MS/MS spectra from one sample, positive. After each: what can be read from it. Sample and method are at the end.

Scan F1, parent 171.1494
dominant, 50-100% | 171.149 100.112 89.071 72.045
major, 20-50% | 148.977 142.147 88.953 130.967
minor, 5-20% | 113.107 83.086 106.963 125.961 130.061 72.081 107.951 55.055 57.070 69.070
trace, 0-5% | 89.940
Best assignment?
Ion C9H19N2O+, likely [M+H]+ of C9H18N2O; structure open. Retention time: 3.3 min.
Ranked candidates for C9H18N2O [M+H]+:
  3-Cyclohexyl-1,1-dimethylurea, CN(C)C(=O)NC1CCCCC1: 0.33
  1-Cyclohexyl-3-ethylurea, CCNC(=O)NC1CCCCC1: 0.04
  something else: 0.63
Fragment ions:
  171.149 C9H19N2O+ (precursor)
  113.107 C6H13N2+ (loss of C3H6O)
  100.112 C6H14N+ (loss of C3H5NO)
  89.071 C3H9N2O+ (loss of C6H10)
  83.086 C6H11+ (loss of C3H8N2O)
  72.081 C4H10N+ (loss of C5H9NO)
  72.045 C3H6NO+ (loss of C6H13N)
  69.070 C5H9+
  57.070 C4H9+
  55.055 C4H7+

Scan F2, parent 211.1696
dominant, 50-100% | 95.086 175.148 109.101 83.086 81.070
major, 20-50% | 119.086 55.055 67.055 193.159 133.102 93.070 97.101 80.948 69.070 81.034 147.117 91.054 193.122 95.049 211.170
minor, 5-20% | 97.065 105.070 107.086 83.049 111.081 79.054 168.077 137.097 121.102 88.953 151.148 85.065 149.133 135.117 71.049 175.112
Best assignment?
Ion formula C13H23O2+; adduct and structure open. Retention time: 3.3 min.
Fragment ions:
  211.170 C13H23O2+ (precursor)
  193.159 C13H21O+ (loss of H2O)
  175.148 C13H19+ (loss of 2 H2O)
  151.148 C11H19+ (loss of C2H4O2)
  149.133 C11H17+ (loss of C2H6O2)
  147.117 C11H15+ (loss of C2H8O2)
  137.097 C9H13O+ (loss of C4H10O)
  135.117 C10H15+ (loss of C3H8O2)
  133.102 C10H13+ (loss of C3H10O2)
  121.102 C9H13+ (loss of C4H10O2)
  111.081 C7H11O+
  109.101 C8H13+
  107.086 C8H11+
  105.070 C8H9+
  97.101 C7H13+
  97.065 C6H9O+
  95.086 C7H11+
  95.049 C6H7O+
  93.070 C7H9+
  91.054 C7H7+
  85.065 C5H9O+
  83.086 C6H11+
  83.049 C5H7O+
  81.070 C6H9+
  81.034 C5H5O+
  79.054 C6H7+
  71.049 C4H7O+
  69.070 C5H9+
  67.055 C5H7+
  55.055 C4H7+

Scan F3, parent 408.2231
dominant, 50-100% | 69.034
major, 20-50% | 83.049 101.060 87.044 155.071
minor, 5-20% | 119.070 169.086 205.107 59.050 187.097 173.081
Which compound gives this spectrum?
Ion C18H34NO9+, likely [M+NH4]+ of C18H30O9; structure open. Likely class: Carboxylic acids and derivatives. Retention time: 3.3 min.
Fragment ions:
  205.107 C9H17O5+
  187.097 C9H15O4+
  173.081 C8H13O4+
  169.086 C9H13O3+
  155.071 C8H11O3+
  119.070 C5H11O3+
  101.060 C5H9O2+
  87.044 C4H7O2+
  83.049 C5H7O+
  69.034 C4H5O+
  59.050 C3H7O+

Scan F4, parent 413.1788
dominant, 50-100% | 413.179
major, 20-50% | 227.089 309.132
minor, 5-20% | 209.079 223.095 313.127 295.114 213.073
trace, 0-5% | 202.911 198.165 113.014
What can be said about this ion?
Ion C18H30NaO9+, likely [M+Na]+ of C18H30O9; structure open. Retention time: 3.3 min.
Ranked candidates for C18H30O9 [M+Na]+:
  CCOC(=O)CC(C)OC(=O)CC(C)OC(=O)CC(C)OC(=O)CC(C)O (in silico): 0.19
  something else: 0.81
Fragment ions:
  413.179 C18H30NaO9+ (precursor)
  295.114 C13H20NaO6+
  227.089 C9H16NaO5+
  223.095 C10H16NaO4+
  213.073 C8H14NaO5+
  209.079 C9H14NaO4+

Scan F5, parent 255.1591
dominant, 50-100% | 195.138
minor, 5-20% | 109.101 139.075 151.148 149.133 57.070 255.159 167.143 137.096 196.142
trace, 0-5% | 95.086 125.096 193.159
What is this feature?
Ion C14H23O4+, likely [M+H]+ of C14H22O4; structure open. Retention time: 3.4 min.
Fragment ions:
  255.159 C14H23O4+ (precursor)
  195.138 C12H19O2+ (loss of C2H4O2)
  193.159 C13H21O+ (loss of CH2O3)
  167.143 C11H19O+ (loss of C3H4O3)
  151.148 C11H19+
  149.133 C11H17+
  139.075 C8H11O2+
  137.096 C9H13O+
  125.096 C8H13O+
  109.101 C8H13+
  95.086 C7H11+
  57.070 C4H9+

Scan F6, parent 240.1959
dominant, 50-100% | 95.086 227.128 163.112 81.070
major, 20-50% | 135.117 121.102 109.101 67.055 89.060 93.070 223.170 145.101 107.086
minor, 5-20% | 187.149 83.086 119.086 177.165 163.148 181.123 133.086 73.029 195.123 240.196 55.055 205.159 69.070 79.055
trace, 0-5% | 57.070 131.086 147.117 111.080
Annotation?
Ion C14H26NO2+, likely [M+NH4]+ of C14H22O2; structure open. Retention time: 3.4 min.
Fragment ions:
  240.196 C14H26NO2+ (precursor)
  223.170 C14H23O2+ (loss of NH3)
  205.159 C14H21O+ (loss of H2O + NH3)
  187.149 C14H19+ (loss of 2 H2O + NH3)
  181.123 C11H17O2+ (loss of C3H9N)
  177.165 C13H21+ (loss of CH5NO2)
  163.148 C12H19+ (loss of C2H7NO2)
  163.112 C11H15O+ (loss of C3H11NO)
  147.117 C11H15+ (loss of C3H11NO2)
  145.101 C11H13+ (loss of C3H13NO2)
  135.117 C10H15+
  131.086 C10H11+
  121.102 C9H13+
  119.086 C9H11+
  111.080 C7H11O+
  109.101 C8H13+
  107.086 C8H11+
  95.086 C7H11+
  93.070 C7H9+
  83.086 C6H11+
  81.070 C6H9+
  79.055 C6H7+
  73.029 C3H5O2+
  69.070 C5H9+
  67.055 C5H7+
  57.070 C4H9+
  55.055 C4H7+

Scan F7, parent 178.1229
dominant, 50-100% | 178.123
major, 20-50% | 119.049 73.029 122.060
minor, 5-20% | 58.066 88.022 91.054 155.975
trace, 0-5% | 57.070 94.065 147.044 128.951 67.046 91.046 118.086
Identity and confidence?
Ion formula C11H16NO+; adduct and structure open. Retention time: 3.4 min.
Ranked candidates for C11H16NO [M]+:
  trimethyl(phenacyl)azanium, C[N+](C)(C)CC(=O)c1ccccc1: 0.40
  (2-formylphenyl)methyl-trimethylazanium, C[N+](C)(C)Cc1ccccc1C=O: 0.14
  (3-formylphenyl)methyl-trimethylazanium, C[N+](C)(C)Cc1cccc(C=O)c1: 0.10
  (4-formylphenyl)methyl-trimethylazanium, C[N+](C)(C)Cc1ccc(C=O)cc1: 0.03
  something else: 0.33
Fragment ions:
  178.123 C11H16NO+ (precursor)
  122.060 C7H8NO+ (loss of C4H8)
  119.049 C8H7O+ (loss of C3H9N)
  94.065 C6H8N+ (loss of C5H8O)
  91.054 C7H7+ (loss of C4H9NO)
  58.066 C3H8N+
  57.070 C4H9+

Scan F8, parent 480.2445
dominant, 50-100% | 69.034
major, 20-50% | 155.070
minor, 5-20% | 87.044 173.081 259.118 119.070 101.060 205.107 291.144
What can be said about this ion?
Ion C21H38NO11+, likely [M+NH4]+ of C21H34O11; structure open. Likely class: Carboxylic acids and derivatives. Retention time: 3.4 min.
Ranked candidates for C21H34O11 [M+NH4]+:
  COC(=O)CC(C)OC(=O)CC(C)OC(=O)CC(C)OC(=O)CC(C)OC(=O)CC(C)O (in silico): 0.20
  something else: 0.80
Fragment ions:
  291.144 C13H23O7+
  259.118 C12H19O6+
  205.107 C9H17O5+
  173.081 C8H13O4+
  155.070 C8H11O3+
  119.070 C5H11O3+
  101.060 C5H9O2+
  87.044 C4H7O2+
  69.034 C4H5O+

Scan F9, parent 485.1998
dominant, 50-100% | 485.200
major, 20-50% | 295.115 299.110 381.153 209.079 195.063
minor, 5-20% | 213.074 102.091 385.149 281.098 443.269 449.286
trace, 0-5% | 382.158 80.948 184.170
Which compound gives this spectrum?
Ion C21H34NaO11+, likely [M+Na]+ of C21H34O11; structure open. Likely class: Carboxylic acids and derivatives. Retention time: 3.4 min.
Ranked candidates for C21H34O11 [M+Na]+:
  COC(=O)CC(C)OC(=O)CC(C)OC(=O)CC(C)OC(=O)CC(C)OC(=O)CC(C)O (in silico): 0.23
  something else: 0.77
Fragment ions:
  485.200 C21H34NaO11+ (precursor)
  299.110 C12H20NaO7+
  295.115 C13H20NaO6+
  281.098 C12H18NaO6+
  213.074 C8H14NaO5+
  209.079 C9H14NaO4+
  195.063 C8H12NaO4+

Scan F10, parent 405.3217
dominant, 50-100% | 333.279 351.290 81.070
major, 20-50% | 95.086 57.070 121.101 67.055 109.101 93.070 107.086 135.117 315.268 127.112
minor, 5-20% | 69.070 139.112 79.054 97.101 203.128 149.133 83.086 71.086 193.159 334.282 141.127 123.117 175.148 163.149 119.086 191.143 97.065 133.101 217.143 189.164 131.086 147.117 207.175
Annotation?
Ion C22H45O6+, likely [M+H]+ of C22H44O6; structure open. Likely class: Fatty Acyls. Retention time: 3.4 min.
Ranked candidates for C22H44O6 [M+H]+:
  CCCCCCCC(O)C(O)CCC(O)C(O)CCCCCCCCC(=O)O (in silico): 0.07
  3,5,10,14,15-pentahydroxy-12,16-dimethylicosan-2-one, CCCCC(C)C(O)C(O)CC(C)CC(O)CCCCC(O)CC(O)C(C)=O: 0.07
  9,10,12,13-tetrahydroxydocosanoic acid, CCCCCCCCCC(O)C(O)CC(O)C(O)CCCCCCCC(=O)O: 0.07
  something else: 0.79
Fragment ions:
  351.290 C22H39O3+ (loss of 3 H2O)
  333.279 C22H37O2+ (loss of H8O4)
  315.268 C22H35O+ (loss of H10O5)
  217.143 C11H21O4+
  207.175 C14H23O+
  203.128 C10H19O4+
  193.159 C13H21O+
  191.143 C13H19O+
  189.164 C14H21+
  175.148 C13H19+
  163.149 C12H19+
  149.133 C11H17+
  147.117 C11H15+
  141.127 C9H17O+
  139.112 C9H15O+
  135.117 C10H15+
  133.101 C10H13+
  131.086 C10H11+
  127.112 C8H15O+
  123.117 C9H15+
  121.101 C9H13+
  119.086 C9H11+
  109.101 C8H13+
  107.086 C8H11+
  97.101 C7H13+
  97.065 C6H9O+
  95.086 C7H11+
  93.070 C7H9+
  83.086 C6H11+
  81.070 C6H9+
  79.054 C6H7+
  71.086 C5H11+
  69.070 C5H9+
  67.055 C5H7+
  57.070 C4H9+

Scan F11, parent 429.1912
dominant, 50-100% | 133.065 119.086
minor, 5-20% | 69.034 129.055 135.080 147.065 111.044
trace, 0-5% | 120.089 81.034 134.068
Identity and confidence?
Ion formula C24H29O7+; adduct and structure open. Retention time: 3.5 min.
Fragment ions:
  147.065 C6H11O4+
  135.080 C9H11O+
  133.065 C9H9O+
  129.055 C6H9O3+
  119.086 C9H11+
  111.044 C6H7O2+
  81.034 C5H5O+
  69.034 C4H5O+

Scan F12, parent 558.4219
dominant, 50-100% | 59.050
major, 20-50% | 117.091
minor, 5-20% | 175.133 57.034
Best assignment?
PPG (9), CC(O)COC(C)COC(C)COC(C)COC(C)COC(C)COC(C)COC(C)COC(C)CO; C27H56O10, [M+NH4]+. No standard was run. Likely class: Organooxygen compounds. Retention time: 3.5 min.
Ranked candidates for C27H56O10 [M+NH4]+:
  PPG (9), CC(O)COC(C)COC(C)COC(C)COC(C)COC(C)COC(C)COC(C)COC(C)CO: 0.97
  something else: 0.03
Fragment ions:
  175.133 C9H19O3+
  117.091 C6H13O2+
  59.050 C3H7O+
  57.034 C3H5O+

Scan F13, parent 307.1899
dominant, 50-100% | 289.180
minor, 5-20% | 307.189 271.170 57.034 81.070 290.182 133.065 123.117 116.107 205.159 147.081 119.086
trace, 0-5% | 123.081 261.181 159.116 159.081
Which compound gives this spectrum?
Ion C18H27O4+, likely [M+H]+ of C18H26O4; structure open. Retention time: 3.5 min.
Fragment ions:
  307.189 C18H27O4+ (precursor)
  289.180 C18H25O3+ (loss of H2O)
  271.170 C18H23O2+ (loss of 2 H2O)
  205.159 C14H21O+
  159.081 C11H11O+
  147.081 C10H11O+
  133.065 C9H9O+
  123.117 C9H15+
  123.081 C8H11O+
  119.086 C9H11+
  81.070 C6H9+
  57.034 C3H5O+

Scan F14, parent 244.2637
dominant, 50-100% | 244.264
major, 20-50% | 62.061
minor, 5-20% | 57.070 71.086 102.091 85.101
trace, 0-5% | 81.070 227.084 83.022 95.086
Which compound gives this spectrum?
Ion C15H34NO+, likely [M+H]+ of C15H33NO; structure open. Retention time: 3.6 min.
Ranked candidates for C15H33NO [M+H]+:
  2-(tridecan-2-ylamino)ethanol, CCCCCCCCCCCC(C)NCCO: 0.15
  something else: 0.85
Fragment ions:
  244.264 C15H34NO+ (precursor)
  102.091 C5H12NO+
  95.086 C7H11+
  85.101 C6H13+
  81.070 C6H9+
  71.086 C5H11+
  62.061 C2H8NO+
  57.070 C4H9+

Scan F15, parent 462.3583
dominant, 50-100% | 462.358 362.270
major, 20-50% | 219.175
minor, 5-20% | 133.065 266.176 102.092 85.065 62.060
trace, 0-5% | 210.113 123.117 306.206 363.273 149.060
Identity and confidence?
Ion C28H48NO4+, likely [M+H]+ of C28H47NO4; structure open. Retention time: 3.6 min.
Ranked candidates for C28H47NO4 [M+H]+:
  CC(C)(C)c1cc(CCC(=O)OCCN2C(C)(C)CC(O)CC2(C)C)cc(C(C)(C)C)c1O (in silico): 0.18
  CC(C)(C)c1cc(CCC(=O)OC2CC(C)(C)N(CCO)C(C)(C)C2)cc(C(C)(C)C)c1O: 0.06
  CCCCc1cc(CCC(=O)OCCN2C(C)(C)CC(O)CC2(C)C)cc(CCCC)c1O: 0.05
  something else: 0.71
Fragment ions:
  462.358 C28H48NO4+ (precursor)
  362.270 C22H36NO3+
  306.206 C18H28NO3+
  266.176 C15H24NO3+
  219.175 C15H23O+
  210.113 C11H16NO3+
  149.060 C9H9O2+
  133.065 C9H9O+
  123.117 C9H15+
  102.092 C5H12NO+
  85.065 C5H9O+
  62.060 C2H8NO+

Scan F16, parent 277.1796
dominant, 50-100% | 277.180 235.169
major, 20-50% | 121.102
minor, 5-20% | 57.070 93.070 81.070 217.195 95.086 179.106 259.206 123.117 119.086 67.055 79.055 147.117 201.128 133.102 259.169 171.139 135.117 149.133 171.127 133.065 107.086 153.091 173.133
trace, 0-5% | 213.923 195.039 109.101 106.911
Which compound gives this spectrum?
Ion formula C17H25O3+; adduct and structure open. Retention time: 3.6 min.
Fragment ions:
  277.180 C17H25O3+ (precursor)
  259.169 C17H23O2+ (loss of H2O)
  235.169 C15H23O2+ (loss of C2H2O)
  201.128 C14H17O+ (loss of C3H8O2)
  179.106 C11H15O2+ (loss of C6H10O)
  173.133 C13H17+
  171.139 C10H19O2+
  153.091 C9H13O2+
  149.133 C11H17+
  147.117 C11H15+
  135.117 C10H15+
  133.102 C10H13+
  133.065 C9H9O+
  123.117 C9H15+
  121.102 C9H13+
  119.086 C9H11+
  109.101 C8H13+
  107.086 C8H11+
  95.086 C7H11+
  93.070 C7H9+
  81.070 C6H9+
  79.055 C6H7+
  67.055 C5H7+
  57.070 C4H9+

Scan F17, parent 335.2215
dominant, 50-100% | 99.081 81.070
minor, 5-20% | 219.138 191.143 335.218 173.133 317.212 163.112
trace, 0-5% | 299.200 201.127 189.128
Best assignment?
Ion formula C20H31O4+; adduct and structure open. Retention time: 3.6 min.
Fragment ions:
  335.218 C20H31O4+ (precursor)
  317.212 C20H29O3+ (loss of H2O)
  299.200 C20H27O2+ (loss of 2 H2O)
  219.138 C14H19O2+
  201.127 C14H17O+
  191.143 C13H19O+
  189.128 C13H17O+
  173.133 C13H17+
  163.112 C11H15O+
  99.081 C6H11O+
  81.070 C6H9+

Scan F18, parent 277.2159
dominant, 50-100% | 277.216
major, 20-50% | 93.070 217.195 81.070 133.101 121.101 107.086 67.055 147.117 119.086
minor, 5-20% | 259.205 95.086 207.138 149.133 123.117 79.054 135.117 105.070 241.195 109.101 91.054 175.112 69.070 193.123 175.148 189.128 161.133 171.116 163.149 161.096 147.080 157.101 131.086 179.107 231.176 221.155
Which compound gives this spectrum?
Ion formula C18H29O2+; adduct and structure open. Likely class: Fatty Acyls. Retention time: 3.6 min.
Fragment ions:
  277.216 C18H29O2+ (precursor)
  259.205 C18H27O+ (loss of H2O)
  241.195 C18H25+ (loss of 2 H2O)
  231.176 C16H23O+ (loss of C2H6O)
  221.155 C14H21O2+ (loss of C4H8)
  217.195 C16H25+ (loss of C2H4O2)
  207.138 C13H19O2+ (loss of C5H10)
  193.123 C12H17O2+ (loss of C6H12)
  189.128 C13H17O+ (loss of C5H12O)
  179.107 C11H15O2+ (loss of C7H14)
  175.148 C13H19+
  175.112 C12H15O+
  163.149 C12H19+
  161.133 C12H17+
  161.096 C11H13O+
  149.133 C11H17+
  147.117 C11H15+
  147.080 C10H11O+
  135.117 C10H15+
  133.101 C10H13+
  131.086 C10H11+
  123.117 C9H15+
  121.101 C9H13+
  119.086 C9H11+
  109.101 C8H13+
  107.086 C8H11+
  105.070 C8H9+
  95.086 C7H11+
  93.070 C7H9+
  91.054 C7H7+
  81.070 C6H9+
  79.054 C6H7+
  69.070 C5H9+
  67.055 C5H7+

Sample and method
Source given for the study: environmental samples
MS platform: Q Exactive
Preparation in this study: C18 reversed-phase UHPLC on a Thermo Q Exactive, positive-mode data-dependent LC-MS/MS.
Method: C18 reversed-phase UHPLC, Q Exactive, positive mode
Project: EMP 500 Metabolomics
Repository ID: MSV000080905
